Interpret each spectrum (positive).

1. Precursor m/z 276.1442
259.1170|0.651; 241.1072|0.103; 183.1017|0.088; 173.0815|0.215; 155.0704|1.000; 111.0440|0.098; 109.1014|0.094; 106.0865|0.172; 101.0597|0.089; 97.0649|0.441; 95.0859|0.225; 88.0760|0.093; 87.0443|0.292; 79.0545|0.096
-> The ion is C12H22NO6+. Estimated probability 0.99. Elutes at 7.0 min.
Annotated peaks: 79.0545 C6H7+ loss of C6H15NO6; 87.0443 C4H7O2+ loss of C8H15NO4; 95.0859 C7H11+ loss of C5H11NO6; 97.0649 C6H9O+ loss of C6H13NO5; 101.0597 C5H9O2+ loss of C7H13NO4; 109.1014 C8H13+ loss of C4H9NO6; 111.0440 C6H7O2+ loss of C6H15NO4; 155.0704 C8H11O3+ loss of C4H11NO3; 173.0815 C8H13O4+ loss of C4H9NO2; 183.1017 C10H15O3+ loss of C2H7NO3; 241.1072 C12H17O5+ loss of H2O + NH3; 259.1170 C12H19O6+ loss of NH3

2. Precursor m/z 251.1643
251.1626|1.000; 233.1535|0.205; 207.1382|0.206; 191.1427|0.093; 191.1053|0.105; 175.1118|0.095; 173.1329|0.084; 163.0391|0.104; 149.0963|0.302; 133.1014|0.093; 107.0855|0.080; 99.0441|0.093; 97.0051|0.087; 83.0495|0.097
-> No confident match or formula. Elutes at 7.1 min.

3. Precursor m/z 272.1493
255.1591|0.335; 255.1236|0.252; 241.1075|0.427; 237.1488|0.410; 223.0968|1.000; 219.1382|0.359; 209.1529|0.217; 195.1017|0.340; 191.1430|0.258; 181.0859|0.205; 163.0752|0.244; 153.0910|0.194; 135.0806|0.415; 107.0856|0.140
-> C13H22NO5+; most likely C13H18O5 as [M+NH4]+. No structure assigned. Estimated probability 0.98. Elutes at 7.1 min.
Annotated peaks: 107.0856 C8H11+ loss of C5H11NO5; 135.0806 C9H11O+ loss of C4H11NO4; 153.0910 C9H13O2+ loss of C4H9NO3; 163.0752 C10H11O2+ loss of C3H11NO3; 181.0859 C10H13O3+ loss of C3H9NO2; 195.1017 C11H15O3+ loss of C2H7NO2; 223.0968 C12H15O4+ loss of CH7NO; 241.1075 C12H17O5+ loss of CH5N; 255.1236 C13H19O5+ loss of NH3

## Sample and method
Source given for the study: environmental samples
Acquired on: Q Exactive
Run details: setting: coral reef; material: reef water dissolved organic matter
Study: Moorea2021 Diel PearlJam Recharge
Tags: Coral reefs, DOM
